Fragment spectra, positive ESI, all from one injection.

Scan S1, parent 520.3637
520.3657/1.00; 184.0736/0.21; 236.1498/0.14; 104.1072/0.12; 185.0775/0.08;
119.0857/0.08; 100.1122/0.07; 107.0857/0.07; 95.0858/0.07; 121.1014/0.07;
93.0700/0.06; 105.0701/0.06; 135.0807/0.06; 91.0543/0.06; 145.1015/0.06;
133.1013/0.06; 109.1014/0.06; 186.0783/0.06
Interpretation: Lipid: LDGTS 20:5 (C30H49NO6, [M+H]+). It comes off at 573 s.

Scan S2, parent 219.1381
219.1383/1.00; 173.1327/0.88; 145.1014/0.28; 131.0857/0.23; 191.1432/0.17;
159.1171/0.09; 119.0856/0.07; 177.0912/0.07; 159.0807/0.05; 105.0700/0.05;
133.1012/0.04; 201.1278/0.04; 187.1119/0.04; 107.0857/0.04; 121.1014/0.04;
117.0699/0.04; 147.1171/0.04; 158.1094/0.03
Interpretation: Ion formula C14H19O2+; adduct and structure open. Confidence 1.00. It comes off at 570 s.

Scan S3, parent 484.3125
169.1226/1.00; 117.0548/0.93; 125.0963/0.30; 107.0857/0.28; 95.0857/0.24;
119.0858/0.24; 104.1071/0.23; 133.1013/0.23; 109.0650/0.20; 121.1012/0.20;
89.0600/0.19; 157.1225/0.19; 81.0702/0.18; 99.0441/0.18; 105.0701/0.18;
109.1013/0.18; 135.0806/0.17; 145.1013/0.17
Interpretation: Ion formula C22H46NO10+; adduct and structure open. Confidence 1.00. It comes off at 561 s.

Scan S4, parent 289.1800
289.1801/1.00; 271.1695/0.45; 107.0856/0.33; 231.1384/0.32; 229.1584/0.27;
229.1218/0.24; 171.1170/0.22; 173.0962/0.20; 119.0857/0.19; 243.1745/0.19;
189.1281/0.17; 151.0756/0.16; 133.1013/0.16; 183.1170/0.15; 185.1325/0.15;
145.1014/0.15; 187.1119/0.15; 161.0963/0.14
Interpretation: Ion formula C18H25O3+; adduct and structure open. Confidence 1.00. It comes off at 560 s.

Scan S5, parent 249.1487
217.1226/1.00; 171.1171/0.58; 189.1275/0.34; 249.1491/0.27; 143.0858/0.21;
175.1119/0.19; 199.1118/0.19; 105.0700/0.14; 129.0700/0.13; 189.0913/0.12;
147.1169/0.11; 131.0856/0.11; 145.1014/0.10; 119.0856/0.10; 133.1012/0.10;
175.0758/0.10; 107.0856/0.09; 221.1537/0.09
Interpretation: Assigned ions: 217.1226 C14H17O2+, 189.1275 C13H17O+, 171.1171 C13H15+. Ion formula C15H21O3+; adduct and structure open. Confidence 1.00. It comes off at 565 s.

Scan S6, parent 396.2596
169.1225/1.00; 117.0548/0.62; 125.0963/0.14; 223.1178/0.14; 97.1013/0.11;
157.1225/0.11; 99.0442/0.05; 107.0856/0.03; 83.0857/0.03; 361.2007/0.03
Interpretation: Likely formula C18H34O8 ([M+NH4]+, ion C18H38NO8+). Confidence 0.96. It comes off at 563 s.

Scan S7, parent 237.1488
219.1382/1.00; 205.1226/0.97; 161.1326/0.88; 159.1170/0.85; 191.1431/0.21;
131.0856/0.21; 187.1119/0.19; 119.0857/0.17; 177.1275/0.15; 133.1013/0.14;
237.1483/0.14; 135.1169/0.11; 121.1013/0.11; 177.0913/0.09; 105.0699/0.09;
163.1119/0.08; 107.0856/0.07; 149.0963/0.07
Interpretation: Likely formula C14H20O3 ([M+H]+, ion C14H21O3+). Confidence 0.90. It comes off at 565 s.

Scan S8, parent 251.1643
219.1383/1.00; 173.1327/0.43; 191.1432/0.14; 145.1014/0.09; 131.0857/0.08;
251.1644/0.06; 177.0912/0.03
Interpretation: Assigned ions: 219.1383 C14H19O2+, 191.1432 C13H19O+, 173.1327 C13H17+, 145.1014 C11H13+. Likely formula C15H22O3 ([M+H]+, ion C15H23O3+). Confidence 0.96. It comes off at 571 s.
Chance of each structure for C15H22O3 [M+H]+: C=C1C2CCC(C)(C)C1CCC(=O)C2C(=O)OC, p=0.06; 3-(2-adamantyl)-2-(methoxymethyl)prop-2-enoic acid, COCC(=CC1C2CC3CC(C2)CC1C3)C(=O)O, p=0.04; not listed, p=0.90

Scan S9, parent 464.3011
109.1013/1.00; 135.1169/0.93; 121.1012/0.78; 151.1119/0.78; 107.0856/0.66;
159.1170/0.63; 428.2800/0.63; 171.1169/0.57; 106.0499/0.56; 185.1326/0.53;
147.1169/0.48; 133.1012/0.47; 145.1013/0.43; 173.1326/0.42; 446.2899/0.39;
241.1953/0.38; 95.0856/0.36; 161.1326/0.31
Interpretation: Ion formula C26H42NO6+; adduct and structure open. Confidence 1.00. It comes off at 562 s.

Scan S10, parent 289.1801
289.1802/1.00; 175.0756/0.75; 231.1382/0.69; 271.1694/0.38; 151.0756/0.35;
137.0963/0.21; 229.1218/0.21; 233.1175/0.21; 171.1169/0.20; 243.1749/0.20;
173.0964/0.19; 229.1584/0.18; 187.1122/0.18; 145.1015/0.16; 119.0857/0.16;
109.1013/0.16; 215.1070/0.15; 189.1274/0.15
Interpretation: Ion formula C18H25O3+; adduct and structure open. Possibly formed in the source. Confidence 1.00. It comes off at 566 s.

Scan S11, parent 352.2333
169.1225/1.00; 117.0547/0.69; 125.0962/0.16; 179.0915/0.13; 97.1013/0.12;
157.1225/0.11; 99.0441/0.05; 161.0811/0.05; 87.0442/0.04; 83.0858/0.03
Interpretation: Peaks explained: 179.0915 C7H15O5+, 169.1225 C10H17O2+, 125.0962 C8H13O+, 117.0547 C5H9O3+. Likely formula C16H30O7 ([M+NH4]+, ion C16H34NO7+). Confidence 0.88. It comes off at 564 s.

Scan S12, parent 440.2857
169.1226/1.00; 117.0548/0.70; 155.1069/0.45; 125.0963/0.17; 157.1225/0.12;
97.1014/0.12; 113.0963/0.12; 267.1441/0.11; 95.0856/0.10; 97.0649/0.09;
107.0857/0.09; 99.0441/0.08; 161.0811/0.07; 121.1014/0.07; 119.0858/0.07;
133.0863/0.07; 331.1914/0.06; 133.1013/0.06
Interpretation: Likely formula C20H38O9 ([M+NH4]+, ion C20H42NO9+). Confidence 0.98. It comes off at 562 s.

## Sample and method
Source given for the study: Ocean Environmental Samples
Instrument: Q Exactive
Method: Q Exactive
Study: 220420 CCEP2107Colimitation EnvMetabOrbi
